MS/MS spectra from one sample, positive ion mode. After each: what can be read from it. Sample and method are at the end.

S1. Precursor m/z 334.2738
    334.275|100 [C21H36NO2+ (precursor)]
    91.054|57 [C7H7+]
    242.212|26 [C14H28NO2+ loss of C7H8]
    58.066|18 [C3H8N+]
    210.113|5
    92.058|2
    243.214|2
    107.086|2
    316.199|1
    95.086|1
Likely formula C21H36NO2 ([M]+, ion C21H36NO2+). Class: Benzene and substituted derivatives. Confidence 0.93. RT 265 s.
Possible structures for C21H36NO2 [M]+ (probability): C[N+](C)(CCCCCCCCCCCC(=O)O)Cc1ccccc1 (in silico), p=0.22; other, p=0.78

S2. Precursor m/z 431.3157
    413.306|100 [C27H41O3+ loss of H2O]
    431.318|45 [C27H43O4+ (precursor)]
    159.117|33 [C12H15+]
    95.086|31 [C7H11+]
    180.102|31
    147.117|30 [C11H15+]
    107.086|29 [C8H11+]
    161.133|27 [C12H17+]
    121.101|24 [C9H13+]
    133.102|23 [C10H13+]
The ion is C27H43O4+. Confidence 1.00. RT 267 s.

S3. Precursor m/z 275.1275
    275.128|100 [C16H19O4+ (precursor)]
    133.065|15 [C9H9O+ loss of C7H10O3]
    151.076|11 [C9H11O2+ loss of C7H8O2]
    179.070|10 [C10H11O3+ loss of C6H8O]
    95.086|7 [C7H11+ loss of C9H8O4]
    162.068|7 [C10H10O2+•]
    229.195|5
    121.101|5 [C9H13+ loss of C7H6O4]
    161.060|5 [C10H9O2+ loss of C6H10O2]
    257.117|4 [C16H17O3+ loss of H2O]
The ion is C16H19O4+. Confidence 1.00. RT 266 s.

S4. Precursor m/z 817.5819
    355.264|100 [C24H35O2+]
    373.274|46 [C24H37O3+]
    337.253|14 [C24H33O+]
    356.267|12
    159.117|9 [C12H15+]
    81.070|8 [C6H9+]
    135.117|7 [C10H15+]
    319.241|7 [C24H31+]
    374.279|6
    309.258|6 [C23H33+]
The ion is C48H81O10+. Confidence 1.00. RT 263 s.
Possible structures for C24H40O5 [2M+H]+ (probability): Muricholic acid, CC(CCC(=O)O)C1CCC2C3C(O)C(O)C4CC(O)CCC4(C)C3CCC12C, p=0.30; other, p=0.70

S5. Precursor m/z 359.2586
    341.248|100 [C23H33O2+ loss of H2O]
    323.237|19 [C23H31O+ loss of 2 H2O]
    171.117|17 [C13H15+ loss of C10H20O3]
    359.260|17 [C23H35O3+ (precursor)]
    213.164|16 [C16H21+ loss of C7H14O3]
    95.086|13 [C7H11+]
    173.133|12 [C13H17+ loss of C10H18O3]
    199.149|12 [C15H19+ loss of C8H16O3]
    159.117|12 [C12H15+]
    145.101|12 [C11H13+]
The ion is C23H35O3+. Confidence 0.99. RT 273 s.

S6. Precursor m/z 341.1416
    243.138|100 [C16H19O2+ loss of CH6O3S]
    261.149|88 [C16H21O3+ loss of CH4O2S]
    227.074|26 [C11H15O3S+ loss of C6H10O2]
    323.237|20
    199.148|17 [C15H19+ loss of C2H6O5S]
    215.143|13 [C15H19O+ loss of C2H6O4S]
    99.044|13 [C5H7O2+]
    133.102|12 [C10H13+]
    341.142|11 [C17H25O5S+ (precursor)]
    305.227|11
The ion is C17H25O5S+. This ion alone may not settle the call. Confidence 0.94. RT 266 s.

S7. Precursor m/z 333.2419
    287.201|100 [C19H27O2+ loss of C2H6O]
    269.190|84 [C19H25O+ loss of C2H8O2]
    303.196|83 [C19H27O3+ loss of C2H6]
    227.180|52 [C17H23+ loss of C4H10O3]
    257.190|50 [C18H25O+ loss of C3H8O2]
    147.117|38 [C11H15+ loss of C10H18O3]
    315.196|38
    333.243|29 [C21H33O3+ (precursor)]
    159.117|27 [C12H15+ loss of C9H18O3]
    171.117|23 [C13H15+ loss of C8H18O3]
The ion is C21H33O3+. Confidence 1.00. RT 273 s.

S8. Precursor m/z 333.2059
    333.206|100 [C20H29O4+ (precursor)]
    315.196|92 [C20H27O3+ loss of H2O]
    147.081|56 [C10H11O+ loss of C10H18O3]
    287.201|45 [C19H27O2+ loss of CH2O2]
    269.190|35 [C19H25O+ loss of CH2O2 + H2O]
    91.054|34 [C7H7+]
    147.117|24 [C11H15+ loss of C9H14O4]
    159.117|21 [C12H15+ loss of C8H14O4]
    217.123|20 [C14H17O2+ loss of C6H12O2]
    109.101|19 [C8H13+]
Likely formula C20H28O4 ([M+H]+, ion C20H29O4+). Confidence 0.94. RT 267 s.
Possible structures for C20H28O4 [M+H]+ (probability): C=C1C(=O)C23CCC4C(C)(C(=O)O)CCCC4(C)C2CCC1(O)C3, p=0.08; CC(C)(O)c1ccc2c(c1)C(O)CC1C(C)(C(=O)O)CCCC21C, p=0.08; 9-Hydroxy-15-oxokaur-16-en-19-oic acid, C=C1C(=O)C23CCC4C(C)(C(=O)O)CCCC4(C)C2(O)CCC1C3, p=0.07; C=C1C(=O)C23CCC4C(C)(C(=O)O)CCCC4(C)C2C(O)CC1C3, p=0.04; CC1(C(=O)O)CCCC2(C)C3CCC4(O)CC3(C=C4C=O)CCC12, p=0.03; other, p=0.70

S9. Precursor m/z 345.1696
    217.086|100 [C13H13O3+ loss of C7H12O2]
    345.170|39 [C20H25O5+ (precursor)]
    299.164|13 [C19H23O3+ loss of CH2O2]
    253.159|9 [C18H21O+ loss of C2H4O4]
    229.086|7 [C14H13O3+ loss of C6H12O2]
    177.055|7 [C10H9O3+ loss of C10H16O2]
    243.102|7 [C15H15O3+ loss of C5H10O2]
    157.101|6 [C12H13+ loss of C8H12O5]
    218.090|6
    283.169|4
The ion is C20H25O5+. Confidence 1.00. RT 276 s.

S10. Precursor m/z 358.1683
    261.149|100 [C16H21O3+ loss of CH7NO2S]
    243.138|72 [C16H19O2+ loss of CH9NO3S]
    341.142|30 [C17H25O5S+ loss of NH3]
    227.074|20 [C11H15O3S+ loss of C6H13NO2]
    262.152|8
    99.044|7 [C5H7O2+]
    244.142|6
    215.144|6 [C15H19O+ loss of C2H9NO4S]
    199.112|5 [C14H15O+ loss of C3H13NO4S]
    323.131|4
The ion is C17H28NO5S+. Confidence 0.97. RT 265 s.

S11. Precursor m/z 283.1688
    237.164|100 [C18H21+ loss of CH2O2]
    283.169|71 [C19H23O2+ (precursor)]
    227.107|43 [C15H15O2+ loss of C4H8]
    181.102|21 [C14H13+ loss of C5H10O2]
    189.091|13 [C12H13O2+ loss of C7H10]
    95.086|13 [C7H11+ loss of C12H12O2]
    143.086|13 [C11H11+ loss of C8H12O2]
    195.117|12 [C15H15+ loss of C4H8O2]
    81.070|11 [C6H9+]
    203.107|10 [C13H15O2+ loss of C6H8]
The ion is C19H23O2+. Confidence 0.90. RT 275 s.

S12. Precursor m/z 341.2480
    341.248|100 [C23H33O2+ (precursor)]
    159.117|17 [C12H15+ loss of C11H18O2]
    281.227|14 [C21H29+ loss of C2H4O2]
    323.238|13 [C23H31O+ loss of H2O]
    213.163|13 [C16H21+ loss of C7H12O2]
    171.118|12 [C13H15+ loss of C10H18O2]
    300.195|12
    199.148|11 [C15H19+ loss of C8H14O2]
    213.128|11 [C15H17O+ loss of C8H16O]
    119.086|11 [C9H11+]
The ion is C23H33O2+. Class: Steroids and steroid derivatives. Confidence 1.00. RT 273 s.

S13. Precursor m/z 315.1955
    269.190|100 [C19H25O+ loss of CH2O2]
    251.180|62 [C19H23+ loss of CH2O2 + H2O]
    315.196|28 [C20H27O3+ (precursor)]
    195.117|28 [C15H15+ loss of C5H12O3]
    297.185|18 [C20H25O2+ loss of H2O]
    209.133|14 [C16H17+ loss of C4H10O3]
    175.112|11 [C12H15O+ loss of C8H12O2]
    270.193|10
    213.128|8 [C15H17O+ loss of C5H10O2]
    189.128|7 [C13H17O+ loss of C7H10O2]
The ion is C20H27O3+. Class: Prenol lipids. Confidence 1.00. RT 274 s.

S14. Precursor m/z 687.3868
    355.188|100 [C20H28NaO4+]
    337.178|46 [C20H26NaO3+]
    356.192|12
    338.180|6
The ion is C40H56NaO8+. Confidence 0.96. RT 277 s.

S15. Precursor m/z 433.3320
    95.086|100 [C7H11+]
    109.101|92 [C8H13+]
    397.310|51 [C27H41O2+ loss of 2 H2O]
    69.070|44 [C5H9+]
    145.102|44 [C11H13+]
    81.070|41 [C6H9+]
    99.081|39 [C6H11O+]
    355.265|38 [C24H35O2+ loss of C3H10O2]
    107.086|37 [C8H11+]
    157.102|35 [C12H13+]
The ion is C27H45O4+. Class: Steroids and steroid derivatives. Confidence 1.00. RT 261 s.

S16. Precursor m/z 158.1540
    158.154|100 [C9H20NO+ (precursor)]
    102.091|41 [C5H12NO+ loss of C4H8]
    57.070|10 [C4H9+ loss of C5H11NO]
    116.107|2
    117.960|1
    103.095|1
    131.086|1
Likely formula C9H19NO ([M+H]+, ion C9H20NO+). Confidence 0.98. RT 277 s.

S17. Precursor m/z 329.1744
    283.169|100 [C19H23O2+ loss of CH2O2]
    237.164|52 [C18H21+ loss of C2H4O4]
    227.107|18 [C15H15O2+ loss of C5H10O2]
    284.173|12
    329.177|7 [C20H25O4+ (precursor)]
    203.107|7 [C13H15O2+ loss of C7H10O2]
    189.091|7 [C12H13O2+ loss of C8H12O2]
    181.101|5 [C14H13+ loss of C6H12O4]
    95.086|5 [C7H11+]
    81.070|4 [C6H9+]
The ion is C20H25O4+. Confidence 1.00. RT 266 s.

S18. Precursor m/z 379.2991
    379.300|100 [C27H39O+ (precursor)]
    109.101|29 [C8H13+]
    159.117|16 [C12H15+]
    361.290|16 [C27H37+ loss of H2O]
    81.070|15 [C6H9+]
    145.101|15 [C11H13+]
    95.086|14 [C7H11+]
    253.195|14 [C19H25+ loss of C8H14O]
    197.133|13 [C15H17+ loss of C12H22O]
    107.086|13 [C8H11+]
The ion is C27H39O+. Class: Steroids and steroid derivatives. Confidence 1.00. RT 270 s.

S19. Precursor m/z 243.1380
    243.138|100 [C16H19O2+ (precursor)]
    199.112|56 [C14H15O+ loss of C2H4O]
    215.144|36 [C15H19O+ loss of CO]
    225.128|16 [C16H17O+ loss of H2O]
    173.096|14 [C12H13O+ loss of C4H6O]
    163.076|13 [C10H11O2+ loss of C6H8]
    201.127|12 [C14H17O+ loss of C2H2O]
    183.117|12 [C14H15+ loss of C2H4O2]
    197.133|11 [C15H17+ loss of CH2O2]
    187.111|8 [C13H15O+ loss of C3H4O]
The ion is C16H19O2+. Confidence 1.00. RT 257 s.

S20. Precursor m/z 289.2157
    289.216|100 [C19H29O2+ (precursor)]
    147.117|45 [C11H15+ loss of C8H14O2]
    95.086|36 [C7H11+ loss of C12H18O2]
    93.070|34 [C7H9+ loss of C12H20O2]
    271.205|32 [C19H27O+ loss of H2O]
    149.133|30 [C11H17+ loss of C8H12O2]
    105.070|29 [C8H9+ loss of C11H20O2]
    133.101|27 [C10H13+ loss of C9H16O2]
    119.086|27 [C9H11+ loss of C10H18O2]
    135.117|26 [C10H15+ loss of C9H14O2]
The ion is C19H29O2+. Confidence 1.00. RT 258 s.
Possible structures (probability): Oxandrolone, CC12COC(=O)CC1CCC1C2CCC2(C)C1CCC2(C)O as [M+H-H2O]+, p=0.11; CC1CCC2C3CCC4CC(=O)OC(O)C4(C)C3CCC12C as [M+H-H2O]+, p=0.06; CC12CCC(=O)OC1CCC1C2CCC2(C)C1CCC2(C)O as [M+H-H2O]+, p=0.03; CC12CC(=O)C3C(CCC4CCCCC43C)C1CCC2=O as [M+H]+, p=0.03; other, p=0.77

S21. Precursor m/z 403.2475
    403.249|100 [C24H35O5+ (precursor)]
    367.229|67 [C24H31O3+ loss of 2 H2O]
    385.239|40 [C24H33O4+ loss of H2O]
    349.217|32 [C24H29O2+ loss of 3 H2O]
    357.244|29 [C23H33O3+ loss of CH2O2]
    339.233|27 [C23H31O2+ loss of CH2O2 + H2O]
    159.117|13 [C12H15+]
    133.102|13 [C10H13+]
    321.223|13 [C23H29O+ loss of CH6O4]
    95.086|12 [C7H11+]
The ion is C24H35O5+. Class: Steroids and steroid derivatives. Confidence 1.00. RT 269 s.

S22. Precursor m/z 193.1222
    119.086|100 [C9H11+ loss of C3H6O2]
    147.117|83 [C11H15+ loss of CH2O2]
    135.044|28 [C8H7O2+ loss of C4H10]
    193.122|24 [C12H17O2+ (precursor)]
    105.070|18 [C8H9+ loss of C4H8O2]
    58.066|7
    175.112|7 [C12H15O+ loss of H2O]
    120.089|6
    133.101|6 [C10H13+ loss of C2H4O2]
    91.054|6 [C7H7+ loss of C5H10O2]
Likely formula C12H16O2 ([M+H]+, ion C12H17O2+). Confidence 0.90. RT 276 s.

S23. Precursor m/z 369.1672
    369.168|100 [C20H26NaO5+ (precursor)]
    351.157|91 [C20H24NaO4+ loss of H2O]
    283.169|20 [C19H23O2+ loss of CH3NaO3]
    115.033|10
    352.160|10
    237.165|7 [C18H21+ loss of C2H5NaO5]
    329.175|5 [C20H25O4+ loss of HNaO]
    351.230|4
    109.101|2
    93.070|2
Likely formula C20H26O5 ([M+Na]+, ion C20H26NaO5+). Confidence 0.94. RT 276 s.

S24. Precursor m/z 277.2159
    277.216|100 [C18H29O2+ (precursor)]
    93.070|53 [C7H9+ loss of C11H20O2]
    121.101|35 [C9H13+ loss of C9H16O2]
    79.055|32 [C6H7+ loss of C12H22O2]
    81.070|30 [C6H9+ loss of C12H20O2]
    135.117|28 [C10H15+ loss of C8H14O2]
    107.086|26 [C8H11+ loss of C10H18O2]
    95.086|24 [C7H11+ loss of C11H18O2]
    67.055|23 [C5H7+]
    149.133|21 [C11H17+ loss of C7H12O2]
The ion is C18H29O2+. Confidence 1.00. RT 263 s.

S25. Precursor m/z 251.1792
    251.180|100 [C19H23+ (precursor)]
    209.133|65 [C16H17+ loss of C3H6]
    167.086|16 [C13H11+ loss of C6H12]
    195.117|7 [C15H15+ loss of C4H8]
    208.124|6
    181.102|5 [C14H13+ loss of C5H10]
    210.137|4
    95.086|4 [C7H11+ loss of C12H12]
    81.070|4 [C6H9+ loss of C13H14]
    193.101|2
The ion is C19H23+. Confidence 1.00. RT 270 s.

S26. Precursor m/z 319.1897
    165.091|100 [C10H13O2+ loss of C9H14O2]
    203.107|91 [C13H15O2+ loss of C6H12O2]
    301.179|49 [C19H25O3+ loss of H2O]
    177.091|44 [C11H13O2+ loss of C8H14O2]
    97.101|36 [C7H13+]
    319.190|29 [C19H27O4+ (precursor)]
    91.054|27 [C7H7+]
    273.187|24
    149.096|24 [C10H13O+ loss of C9H14O3]
    273.221|20
The ion is C19H27O4+. Confidence 1.00. RT 279 s.

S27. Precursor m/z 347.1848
    347.184|100 [C20H27O5+ (precursor)]
    301.179|17 [C19H25O3+ loss of CH2O2]
    255.211|16
    329.248|15
    93.070|13 [C7H9+]
    161.133|8 [C12H17+ loss of C8H10O5]
    329.176|7 [C20H25O4+ loss of H2O]
    107.086|7 [C8H11+]
    255.175|6 [C18H23O+ loss of C2H4O4]
    121.102|6 [C9H13+]
The ion is C20H27O5+. Confidence 0.96. RT 268 s.

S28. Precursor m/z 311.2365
    311.237|100 [C22H31O+ (precursor)]
    253.195|41 [C19H25+ loss of C3H6O]
    293.227|28 [C22H29+ loss of H2O]
    217.159|21 [C15H21O+ loss of C7H10]
    241.196|14 [C18H25+ loss of C4H6O]
    147.117|13 [C11H15+ loss of C11H16O]
    269.041|11
    201.164|11 [C15H21+ loss of C7H10O]
    159.117|11 [C12H15+ loss of C10H16O]
    95.086|10 [C7H11+]
The ion is C22H31O+. Confidence 0.99. RT 270 s.

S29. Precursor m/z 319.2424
    319.243|100 [C24H31+ (precursor)]
    91.054|26 [C7H7+]
    223.149|16 [C17H19+ loss of C7H12]
    273.222|16
    159.117|15 [C12H15+ loss of C12H16]
    263.180|13 [C20H23+ loss of C4H8]
    209.133|13 [C16H17+ loss of C8H14]
    109.101|13 [C8H13+]
    211.149|12 [C16H19+ loss of C8H12]
    228.232|11
The ion is C24H31+. Confidence 0.93. RT 270 s.

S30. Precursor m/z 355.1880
    337.178|100 [C20H26NaO3+ loss of H2O]
    355.188|89 [C20H28NaO4+ (precursor)]
    338.181|10
    269.190|6 [C19H25O+ loss of CH3NaO3]
    159.117|5 [C12H15+ loss of C8H13NaO4]
    161.133|4
    145.101|4
    147.117|3
    81.070|3
    133.101|3
Likely formula C20H28O4 ([M+Na]+, ion C20H28NaO4+). Class: Prenol lipids. Confidence 0.99. RT 276 s.

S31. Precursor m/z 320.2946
    320.295|100 [C21H38NO+ (precursor)]
    91.054|47 [C7H7+]
    228.232|24 [C14H30NO+ loss of C7H8]
    58.066|15 [C3H8N+]
    229.236|2
    92.058|2
    212.237|1
    210.222|1
Likely formula C21H38NO ([M]+, ion C21H38NO+). Confidence 0.95. RT 266 s.
Possible structures for C21H38NO [M]+ (probability): benzyl-(12-hydroxydodecyl)-dimethylazanium, C[N+](C)(CCCCCCCCCCCCO)Cc1ccccc1, p=0.48; benzyl-(2-hydroxydodecyl)-dimethylazanium, CCCCCCCCCCC(O)C[N+](C)(C)Cc1ccccc1, p=0.12; benzyl-(11-hydroxydodecyl)-dimethylazanium, CC(O)CCCCCCCCCC[N+](C)(C)Cc1ccccc1, p=0.10; other, p=0.30

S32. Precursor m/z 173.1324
    173.133|100 [C13H17+ (precursor)]
    131.086|29 [C10H11+ loss of C3H6]
    145.102|21 [C11H13+ loss of C2H4]
    158.110|10 [C12H14+•]
    150.014|7
    117.070|7 [C9H9+ loss of C4H8]
    122.020|5
    119.086|5 [C9H11+ loss of C4H6]
    67.055|5 [C5H7+ loss of C8H10]
    81.070|3 [C6H9+ loss of C7H8]
The ion is C13H17+. Confidence 1.00. RT 272 s.

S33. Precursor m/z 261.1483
    243.138|100 [C16H19O2+ loss of H2O]
    261.149|72 [C16H21O3+ (precursor)]
    215.143|53 [C15H19O+ loss of CH2O2]
    99.044|44 [C5H7O2+ loss of C11H14O]
    199.112|37 [C14H15O+ loss of C2H6O2]
    147.081|27 [C10H11O+ loss of C6H10O2]
    133.101|25 [C10H13+ loss of C6H8O3]
    101.060|24 [C5H9O2+ loss of C11H12O]
    159.081|22 [C11H11O+ loss of C5H10O2]
    201.128|22 [C14H17O+ loss of C2H4O2]
Likely formula C16H20O3 ([M+H]+, ion C16H21O3+). Confidence 0.81. RT 256 s.
Possible structures (probability): CC(O)C=CC1C=CC(=O)C1=CCCCCCC(=O)O as [M+H-H2O]+, p=0.05; CC=CCC1C=CC(=O)C1=CCC1CCCC(=O)O1 as [M+H]+, p=0.05; other, p=0.90

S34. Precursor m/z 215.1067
    105.070|100 [C8H9+ loss of C6H6O2]
    137.060|50 [C8H9O2+ loss of C6H6]
    215.107|25 [C14H15O2+ (precursor)]
    74.097|7
    135.081|6 [C9H11O+ loss of C5H4O]
    173.133|4
    204.933|3
    128.062|3
    172.083|3
    109.065|3
The ion is C14H15O2+. Confidence 1.00. RT 278 s.

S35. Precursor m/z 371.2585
    353.248|100 [C24H33O2+ loss of H2O]
    371.258|73 [C24H35O3+ (precursor)]
    335.237|42 [C24H31O+ loss of 2 H2O]
    95.086|23 [C7H11+]
    331.192|22
    211.149|19 [C16H19+ loss of C8H16O3]
    145.102|17 [C11H13+]
    107.086|16 [C8H11+]
    159.117|16 [C12H15+]
    229.159|16 [C16H21O+ loss of C8H14O2]
The ion is C24H35O3+. Confidence 1.00. RT 278 s.

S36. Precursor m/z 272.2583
    272.259|100 [C16H34NO2+ (precursor)]
    87.044|25 [C4H7O2+ loss of C12H27N]
    186.222|15 [C12H28N+ loss of C4H6O2]
    185.133|10
    145.102|8
    255.211|8
    159.117|4
    107.086|4 [C8H11+ loss of C8H23NO2]
    147.117|3 [C11H15+ loss of C5H19NO2]
    161.133|3
The ion is C16H34NO2+. Confidence 0.98. RT 272 s.
Possible structures for C16H34NO2 [M]+ (probability): 3-carboxypropyl-decyl-dimethylazanium, CCCCCCCCCC[N+](C)(C)CCCC(=O)O, p=0.12; 2-acetyloxyethyl-decyl-dimethylazanium, CCCCCCCCCC[N+](C)(C)CCOC(C)=O, p=0.06; other, p=0.82

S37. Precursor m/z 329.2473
    329.247|100 [C22H33O2+ (precursor)]
    255.211|91 [C19H27+ loss of C3H6O2]
    161.133|52 [C12H17+ loss of C10H16O2]
    147.117|34 [C11H15+ loss of C11H18O2]
    175.148|32 [C13H19+ loss of C9H14O2]
    311.237|31 [C22H31O+ loss of H2O]
    121.101|29 [C9H13+]
    173.133|27 [C13H17+ loss of C9H16O2]
    159.117|26 [C12H15+ loss of C10H18O2]
    145.101|25 [C11H13+ loss of C11H20O2]
The ion is C22H33O2+. Confidence 1.00. RT 269 s.

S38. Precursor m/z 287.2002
    287.201|100 [C19H27O2+ (precursor)]
    241.195|63 [C18H25+ loss of CH2O2]
    185.133|24 [C14H17+ loss of C5H10O2]
    133.101|18 [C10H13+ loss of C9H14O2]
    173.133|18 [C13H17+ loss of C6H10O2]
    171.117|17 [C13H15+ loss of C6H12O2]
    95.086|15 [C7H11+ loss of C12H16O2]
    159.118|15 [C12H15+ loss of C7H12O2]
    81.070|14 [C6H9+]
    269.191|14 [C19H25O+ loss of H2O]
The ion is C19H27O2+. Confidence 1.00. RT 264 s.

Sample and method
Species: Rattus norvegicus
Mass spectrometer: Q Exactive
Study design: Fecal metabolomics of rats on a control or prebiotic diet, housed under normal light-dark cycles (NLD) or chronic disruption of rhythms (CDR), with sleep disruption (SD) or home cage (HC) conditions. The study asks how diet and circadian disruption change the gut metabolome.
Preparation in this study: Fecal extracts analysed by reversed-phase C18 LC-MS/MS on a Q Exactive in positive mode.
Material: feces
Treatment: prebiotic diet
Setting: chronic disruption of rhythms
Project: ONR Primary - Rat - fecal
